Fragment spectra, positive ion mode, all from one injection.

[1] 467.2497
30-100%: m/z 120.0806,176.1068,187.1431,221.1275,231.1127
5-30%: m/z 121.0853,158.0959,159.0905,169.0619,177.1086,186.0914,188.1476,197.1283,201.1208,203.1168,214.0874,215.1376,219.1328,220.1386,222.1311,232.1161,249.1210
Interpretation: Ion C22H35N4O7+, likely [M+H]+ of C22H34N4O7; structure open. Likely class: Polypeptides. Eluted at 204 s.
Assigned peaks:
120.0806 C8H10N+
158.0959 C11H12N+
159.0905 C10H11N2+
176.1068 C11H14NO+
186.0914 C12H12NO+
187.1431 C9H19N2O2+
197.1283 C10H17N2O2+
203.1168 C12H15N2O+
215.1376 C10H19N2O3+
219.1328 C9H19N2O4+
221.1275 C12H17N2O2+
231.1127 C13H15N2O2+
249.1210 C13H17N2O3+
Candidates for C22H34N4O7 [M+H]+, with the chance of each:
CC(C)CC(NC(=O)C(NC(=O)C(N)Cc1ccccc1)C(C)O)C(=O)NC(CO)C(=O)O (in silico): 0.16
CCC(C)C(NC(=O)C(NC(=O)C(N)Cc1ccccc1)C(C)O)C(=O)NC(CO)C(=O)O (in silico): 0.07
other: 0.77

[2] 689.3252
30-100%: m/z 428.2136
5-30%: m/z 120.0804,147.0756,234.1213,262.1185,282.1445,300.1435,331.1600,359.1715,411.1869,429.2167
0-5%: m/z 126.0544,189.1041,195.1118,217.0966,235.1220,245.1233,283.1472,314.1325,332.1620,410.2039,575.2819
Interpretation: Ion C31H45N8O10+, likely [M+H]+ of C31H44N8O10; structure open. Eluted at 207 s.
Assigned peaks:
120.0804 C8H10N+
147.0756 C5H11N2O3+
217.0966 C12H13N2O2+
262.1185 C13H16N3O3+
428.2136 C18H30N5O7+

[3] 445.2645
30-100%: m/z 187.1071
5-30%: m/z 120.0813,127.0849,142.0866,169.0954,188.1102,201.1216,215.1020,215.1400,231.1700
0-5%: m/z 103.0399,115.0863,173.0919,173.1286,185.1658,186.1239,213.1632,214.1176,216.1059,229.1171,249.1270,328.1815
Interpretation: Ion C20H37N4O7+, likely [M+H]+ of C20H36N4O7; structure open. Likely class: Polypeptides. Eluted at 209 s.
Assigned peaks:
120.0813 C8H10N+
142.0866 C7H12NO2+
187.1071 C8H15N2O3+
201.1216 C9H17N2O3+
215.1020 C9H15N2O4+
229.1171 C10H17N2O4+
231.1700 C11H23N2O3+
Candidates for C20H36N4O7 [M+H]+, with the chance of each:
CC(C)CC(NC(=O)C(NC(=O)C(N)CC(=O)O)C(C)C)C(=O)NC(C(=O)O)C(C)C (in silico): 0.16
CCC(C)C(NC(=O)C(NC(=O)C(N)CC(=O)O)C(C)C)C(=O)NC(C(=O)O)C(C)C (in silico): 0.05
other: 0.79

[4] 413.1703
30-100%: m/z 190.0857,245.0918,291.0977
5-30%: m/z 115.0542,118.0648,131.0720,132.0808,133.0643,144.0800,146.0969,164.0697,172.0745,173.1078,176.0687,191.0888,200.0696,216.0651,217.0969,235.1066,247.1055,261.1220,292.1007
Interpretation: Ion C22H25N2O6+, likely [M+H]+ of C22H24N2O6; structure open. Likely class: Carboxylic acids and derivatives. Eluted at 225 s.
Assigned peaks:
115.0542 C9H7+
118.0648 C8H8N+
132.0808 C9H10N+
133.0643 C9H9O+
144.0800 C10H10N+
146.0969 C10H12N+
164.0697 C9H10NO2+
172.0745 C11H10NO+
173.1078 C11H13N2+
190.0857 C11H12NO2+
200.0696 C12H10NO2+
216.0651 C12H10NO3+
217.0969 C12H13N2O2+
235.1066 C12H15N2O3+
245.0918 C13H13N2O3+
247.1055 C13H15N2O3+
261.1220 C14H17N2O3+
291.0977 C14H15N2O5+
Candidates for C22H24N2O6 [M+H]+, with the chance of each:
O=C(O)CN1C(=O)C(NC(CC(O)c2ccccc2)C(=O)O)CCc2ccccc21 (in silico): 0.21
other: 0.79

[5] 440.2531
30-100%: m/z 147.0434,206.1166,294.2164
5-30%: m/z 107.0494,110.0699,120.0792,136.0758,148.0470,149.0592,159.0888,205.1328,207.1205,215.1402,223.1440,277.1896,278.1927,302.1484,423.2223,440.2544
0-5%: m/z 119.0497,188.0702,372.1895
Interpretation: Ion C25H34N3O4+, likely [M+H]+ of C25H33N3O4; structure open. Likely class: Cinnamic acids and derivatives. Eluted at 231 s.
Assigned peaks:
107.0494 C7H7O+
110.0699 C5H8N3+
119.0497 C8H7O+
136.0758 C8H10NO+
147.0434 C9H7O2+
149.0592 C9H9O2+
188.0702 C11H10NO2+
205.1328 C12H17N2O+
206.1166 C12H16NO2+
215.1402 C13H17N3+•
223.1440 C12H19N2O2+
277.1896 C16H25N2O2+
294.2164 C16H28N3O2+
302.1484 C16H20N3O3+
372.1895 C20H26N3O4+ (C5H8 lost)
440.2544 precursor
Candidates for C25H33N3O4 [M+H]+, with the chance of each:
NCCCCN(CCCNC(=O)CCc1ccc(O)cc1)C(=O)C=Cc1ccc(O)cc1 (in silico): 0.13
O=C(C=Cc1ccc(O)cc1)NCCCCNCCCNC(=O)CCc1ccc(O)cc1 (in silico): 0.09
other: 0.78

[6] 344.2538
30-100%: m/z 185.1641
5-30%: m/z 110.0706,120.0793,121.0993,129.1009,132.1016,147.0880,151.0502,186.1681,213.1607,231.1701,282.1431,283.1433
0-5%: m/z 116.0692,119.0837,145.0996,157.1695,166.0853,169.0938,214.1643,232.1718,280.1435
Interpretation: Ion C17H34N3O4+, likely [M+H]+ of C17H33N3O4; structure open. Likely class: Polypeptides. Eluted at 233 s.
Assigned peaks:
110.0706 C5H8N3+
129.1009 C6H13N2O+
132.1016 C6H14NO2+
151.0502 C7H7N2O2+
166.0853 C9H12NO2+
185.1641 C10H21N2O+
231.1701 C11H23N2O3+
Candidates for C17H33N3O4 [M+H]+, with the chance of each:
Ile-Val-Leu, CCC(C)C(N)C(=O)NC(C(=O)NC(CC(C)C)C(=O)O)C(C)C: 0.06
Leu-Val-Leu, CC(C)CC(N)C(=O)NC(C(=O)NC(CC(C)C)C(=O)O)C(C)C: 0.05
Leu-Val-Ile, CCC(C)C(NC(=O)C(NC(=O)C(N)CC(C)C)C(C)C)C(=O)O: 0.05
Ile-Val-Ile, CCC(C)C(N)C(=O)NC(C(=O)NC(C(=O)O)C(C)CC)C(C)C: 0.04
other: 0.80

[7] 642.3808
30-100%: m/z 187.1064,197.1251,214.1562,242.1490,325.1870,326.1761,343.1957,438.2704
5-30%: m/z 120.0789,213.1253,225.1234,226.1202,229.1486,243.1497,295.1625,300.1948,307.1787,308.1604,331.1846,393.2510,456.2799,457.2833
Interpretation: Ion C29H52N7O9+, likely [M+H]+ of C29H51N7O9; structure open. Eluted at 239 s.
Assigned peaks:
187.1064 C8H15N2O3+
197.1251 C5H17N4O4+
213.1253 C13H15N3+•
225.1234 C11H17N2O3+
242.1490 C11H20N3O3+
300.1948 C19H26NO2+
307.1787 C20H23N2O+
456.2799 C21H38N5O6+
457.2833 C18H41N4O9+

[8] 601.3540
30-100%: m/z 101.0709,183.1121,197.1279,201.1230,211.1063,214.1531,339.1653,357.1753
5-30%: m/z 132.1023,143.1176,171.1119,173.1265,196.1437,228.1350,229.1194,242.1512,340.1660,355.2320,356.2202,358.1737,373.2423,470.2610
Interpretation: Ion C27H49N6O9+, likely [M+H]+ of C27H48N6O9; structure open. Likely class: Carboxylic acids and derivatives. Eluted at 256 s.
Assigned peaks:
101.0709 C4H9N2O+
132.1023 C6H14NO2+
143.1176 C7H15N2O+
171.1119 C8H15N2O2+
183.1121 C9H15N2O2+
196.1437 C10H18N3O+
197.1279 C10H17N2O2+
201.1230 C9H17N2O3+
211.1063 C10H15N2O3+
229.1194 C11H13N6+
356.2202 C19H32O6+•
357.1753 C15H25N4O6+
358.1737 C16H26N2O7+•
373.2423 C17H33N4O5+

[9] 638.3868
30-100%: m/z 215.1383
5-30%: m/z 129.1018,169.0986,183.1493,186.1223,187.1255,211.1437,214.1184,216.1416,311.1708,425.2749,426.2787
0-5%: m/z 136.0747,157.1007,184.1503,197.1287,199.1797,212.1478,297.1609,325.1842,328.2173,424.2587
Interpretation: Ion C30H52N7O8+, likely [M+H]+ of C30H51N7O8; structure open. Likely class: Polypeptides. Eluted at 258 s.
Assigned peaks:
129.1018 C6H13N2O+
136.0747 C8H10NO+
183.1493 C10H19N2O+
186.1223 C8H16N3O2+
211.1437 C11H19N2O2+
214.1184 C9H16N3O3+
215.1383 C10H19N2O3+
425.2749 C21H37N4O5+

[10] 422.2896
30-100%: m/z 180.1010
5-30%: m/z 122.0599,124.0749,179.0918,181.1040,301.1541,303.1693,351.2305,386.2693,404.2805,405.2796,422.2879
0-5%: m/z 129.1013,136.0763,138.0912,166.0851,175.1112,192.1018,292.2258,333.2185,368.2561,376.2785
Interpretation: Formula only (level 4): ion C24H40NO5+; adduct uncertain. Eluted at 264 s.
Assigned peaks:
122.0599 C7H8NO+
124.0749 C7H10NO+
138.0912 C8H12NO+
166.0851 C9H12NO2+
179.0918 C7H15O5+
180.1010 C10H14NO2+
351.2305 C24H31O2+ (H9NO3 lost)
386.2693 C24H36NO3+ (2 H2O lost)
404.2805 C24H38NO4+ (H2O lost)
422.2879 precursor

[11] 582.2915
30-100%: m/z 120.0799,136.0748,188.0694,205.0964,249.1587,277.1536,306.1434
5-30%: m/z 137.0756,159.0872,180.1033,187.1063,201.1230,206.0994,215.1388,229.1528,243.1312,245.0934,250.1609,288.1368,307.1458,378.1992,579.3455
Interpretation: Ion C30H40N5O7+, likely [M+H]+ of C30H39N5O7; structure open. Likely class: Polypeptides. Eluted at 277 s.
Assigned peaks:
120.0799 C8H10N+
136.0748 C8H10NO+
159.0872 C5H11N4O2+
187.1063 C8H15N2O3+
188.0694 C11H10NO2+
201.1230 C9H17N2O3+
205.0964 C11H13N2O2+
215.1388 C10H19N2O3+
243.1312 C9H17N5O3+•
245.0934 C16H11N3+•
249.1587 C14H21N2O2+
277.1536 C15H21N2O3+
288.1368 C20H18NO+
306.1434 C15H20N3O4+
Candidates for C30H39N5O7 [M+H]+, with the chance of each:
CCC(C)C(NC(=O)C(N)Cc1ccc(O)cc1)C(=O)NC(C(=O)NC(Cc1c[nH]c2ccccc12)C(=O)O)C(C)O (in silico): 0.09
CC(C)CC(NC(=O)C(N)Cc1ccc(O)cc1)C(=O)NC(C(=O)NC(Cc1c[nH]c2ccccc12)C(=O)O)C(C)O (in silico): 0.06
other: 0.85

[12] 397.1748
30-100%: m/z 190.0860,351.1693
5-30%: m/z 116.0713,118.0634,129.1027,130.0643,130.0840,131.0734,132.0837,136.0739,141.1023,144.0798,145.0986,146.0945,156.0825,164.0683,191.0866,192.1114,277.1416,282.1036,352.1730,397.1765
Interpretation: [M+H]+ of C22H24N2O5: Benazeprilat, O=C(O)CN1C(=O)C(NC(CCc2ccccc2)C(=O)O)CCc2ccccc21, or an isomer much like it. Likely class: Carboxylic acids and derivatives. Eluted at 277 s.
Assigned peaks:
116.0713 C5H10NO2+
129.1027 C6H13N2O+
130.0643 C9H8N+
141.1023 C7H13N2O+
144.0798 C10H10N+
190.0860 C11H12NO2+
277.1416 C16H21O4+
351.1693 C21H23N2O3+ (CH2O2 lost)
397.1765 precursor
Candidates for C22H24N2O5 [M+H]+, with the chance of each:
Benazeprilat, O=C(O)CN1C(=O)C(NC(CCc2ccccc2)C(=O)O)CCc2ccccc21: 0.93
other: 0.07

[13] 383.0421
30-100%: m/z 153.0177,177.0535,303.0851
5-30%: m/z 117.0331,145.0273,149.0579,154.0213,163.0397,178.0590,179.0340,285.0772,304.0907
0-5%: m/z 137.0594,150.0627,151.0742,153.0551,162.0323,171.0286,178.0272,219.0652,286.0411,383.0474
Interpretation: Ion C16H15O9S+, likely [M+H]+ of C16H14O9S; structure open. Eluted at 301 s.
Assigned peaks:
117.0331 C8H5O+
137.0594 C8H9O2+
145.0273 C9H5O2+
153.0177 C7H5O4+
177.0535 C10H9O3+
179.0340 C9H7O4+
303.0851 C16H15O6+ (SO3 lost)
Candidates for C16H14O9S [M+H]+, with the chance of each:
Hesperetin 7-sulfate, COc1ccc(C2CC(=O)c3c(O)cc(OS(=O)(=O)O)cc3O2)cc1O: 0.09
COc1cc(C2CC(=O)c3c(O)cc(OS(=O)(=O)O)cc3O2)ccc1O: 0.04
other: 0.87

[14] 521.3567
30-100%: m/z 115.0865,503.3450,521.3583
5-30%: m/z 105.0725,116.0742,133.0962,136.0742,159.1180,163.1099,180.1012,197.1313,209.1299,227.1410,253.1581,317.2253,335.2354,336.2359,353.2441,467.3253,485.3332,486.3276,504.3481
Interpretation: Ion C29H49N2O6+, likely [M+H]+ of C29H48N2O6; structure open. Likely class: Steroids and steroid derivatives. Eluted at 308 s.
Assigned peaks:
115.0865 C5H11N2O+
133.0962 C5H13N2O2+
180.1012 C10H14NO2+
197.1313 C15H17+
227.1410 C16H19O+
253.1581 C18H21O+
353.2441 C19H33N2O4+
467.3253 C29H43N2O3+ (3 H2O lost)
485.3332 C29H45N2O4+ (2 H2O lost)
503.3450 C29H47N2O5+ (H2O lost)
521.3583 precursor
Candidates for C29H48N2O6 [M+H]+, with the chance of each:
CC(CCC(=O)NC(CCCN)C(=O)O)C1CCC2C3C(=O)CC4CC(O)CCC4(C)C3CC(O)C12C (in silico): 0.07
CC(CCC(=O)NC(CCCN)C(=O)O)C1CCC2C3C(=O)C(O)C4CC(O)CCC4(C)C3CCC12C (in silico): 0.06
other: 0.87

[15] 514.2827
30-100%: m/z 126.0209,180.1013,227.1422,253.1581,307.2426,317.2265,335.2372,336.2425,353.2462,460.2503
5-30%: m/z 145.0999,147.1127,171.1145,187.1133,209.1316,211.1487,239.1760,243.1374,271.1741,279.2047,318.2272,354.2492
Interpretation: Ion C26H44NO7S+, likely [M+H]+ of C26H43NO7S; structure open. Likely class: Steroids and steroid derivatives. Eluted at 327 s.
Assigned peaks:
126.0209 C2H8NO3S+
145.0999 C11H13+
180.1013 C10H14NO2+
209.1316 C16H17+
211.1487 C16H19+
227.1422 C16H19O+
243.1374 C16H19O2+
253.1581 C18H21O+
317.2265 C24H29+
353.2462 C24H33O2+
460.2503 C26H38NO4S+ (3 H2O lost)
Candidates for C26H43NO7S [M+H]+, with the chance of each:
7-oxo-taurodeoxycholate, CC(CCC(=O)NCCS(=O)(=O)O)C1CCC2C3C(=O)CC4CC(O)CCC4(C)C3CC(O)C12C: 0.38
CC(CCC(=O)NCCS(=O)(=O)O)C1CCC23C4C(CC(O)C12C)C1(C)CCC(O)CC1CC43O: 0.04
other: 0.58

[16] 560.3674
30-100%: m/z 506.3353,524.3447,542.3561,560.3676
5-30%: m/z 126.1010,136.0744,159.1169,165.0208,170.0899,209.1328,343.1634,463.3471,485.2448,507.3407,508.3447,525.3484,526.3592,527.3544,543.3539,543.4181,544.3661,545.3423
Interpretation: Ion C31H50N3O6+, likely [M+H]+ of C31H49N3O6; structure open. Likely class: Steroids and steroid derivatives. Eluted at 342 s.
Assigned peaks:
136.0744 C8H10NO+
159.1169 C12H15+
209.1328 C16H17+
343.1634 C19H23N2O4+
506.3353 C31H44N3O3+ (3 H2O lost)
524.3447 C31H46N3O4+ (2 H2O lost)
542.3561 C31H48N3O5+ (H2O lost)
545.3423 C30H47N3O6+•
560.3676 precursor
Candidates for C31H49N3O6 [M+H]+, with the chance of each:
CC(CCC(=O)NC(Cc1cncn1C)C(=O)O)C1CCC2C3C(O)CC4CC(O)CCC4(C)C3CC(O)C12C (in silico): 0.22
other: 0.78

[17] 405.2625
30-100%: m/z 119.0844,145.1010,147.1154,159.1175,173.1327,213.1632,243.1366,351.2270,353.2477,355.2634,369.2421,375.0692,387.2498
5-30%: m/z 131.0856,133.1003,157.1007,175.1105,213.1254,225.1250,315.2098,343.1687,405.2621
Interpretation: The ion is C24H37O5+. Likely class: Steroids and steroid derivatives. Eluted at 350 s.
Assigned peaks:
119.0844 C9H11+
131.0856 C10H11+
133.1003 C10H13+
145.1010 C11H13+
147.1154 C11H15+
157.1007 C12H13+
159.1175 C12H15+
173.1327 C13H17+
175.1105 C12H15O+
213.1254 C15H17O+
213.1632 C16H21+
243.1366 C16H19O2+
315.2098 C24H27+ (H10O5 lost)
369.2421 C24H33O3+ (2 H2O lost)
387.2498 C24H35O4+ (H2O lost)
405.2621 precursor

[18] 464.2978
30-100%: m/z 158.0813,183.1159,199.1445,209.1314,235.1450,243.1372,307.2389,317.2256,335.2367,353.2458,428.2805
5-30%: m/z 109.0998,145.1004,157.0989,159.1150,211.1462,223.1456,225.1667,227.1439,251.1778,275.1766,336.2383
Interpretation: Ion C26H42NO6+, likely [M+H]+ of C26H41NO6; structure open. Likely class: Steroids and steroid derivatives. Eluted at 354 s.
Assigned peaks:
145.1004 C11H13+
158.0813 C7H12NO3+
183.1159 C14H15+
209.1314 C16H17+
211.1462 C16H19+
227.1439 C16H19O+
243.1372 C16H19O2+
251.1778 C19H23+
317.2256 C24H29+
335.2367 C24H31O+
353.2458 C24H33O2+
428.2805 C26H38NO4+ (2 H2O lost)
Candidates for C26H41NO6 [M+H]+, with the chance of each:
7-oxo-glycodeoxycholate, CC(CCC(=O)NCC(=O)O)C1CCC2C3C(=O)CC4CC(O)CCC4(C)C3CC(O)C12C: 0.50
other: 0.50

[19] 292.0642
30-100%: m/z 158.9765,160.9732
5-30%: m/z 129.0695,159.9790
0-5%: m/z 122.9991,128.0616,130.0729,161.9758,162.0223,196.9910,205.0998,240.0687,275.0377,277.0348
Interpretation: The ion is C16H16Cl2N+. Likely class: Tetralins. Eluted at 373 s.
Assigned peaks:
129.0695 C10H9+
158.9765 C7H5Cl2+

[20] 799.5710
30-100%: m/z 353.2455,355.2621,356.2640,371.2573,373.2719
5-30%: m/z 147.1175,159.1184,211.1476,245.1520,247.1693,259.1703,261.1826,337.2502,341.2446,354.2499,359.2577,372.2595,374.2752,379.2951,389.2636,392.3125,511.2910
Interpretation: The ion is C48H79O9+. This ion alone may not settle the call. Eluted at 388 s.
Assigned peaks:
147.1175 C11H15+
211.1476 C16H19+
245.1520 C16H21O2+
247.1693 C16H23O2+
261.1826 C17H25O2+
337.2502 C24H33O+
341.2446 C23H33O2+
353.2455 C24H33O2+
355.2621 C24H35O2+
359.2577 C23H35O3+
371.2573 C24H35O3+
373.2719 C24H37O3+
511.2910 C27H43O9+

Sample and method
Organisms in the study include: Homo sapiens, Rattus norvegicus
MS platform: maXis
Preparation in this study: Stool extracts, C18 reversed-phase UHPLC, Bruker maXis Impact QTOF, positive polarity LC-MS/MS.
Material: stool
Method: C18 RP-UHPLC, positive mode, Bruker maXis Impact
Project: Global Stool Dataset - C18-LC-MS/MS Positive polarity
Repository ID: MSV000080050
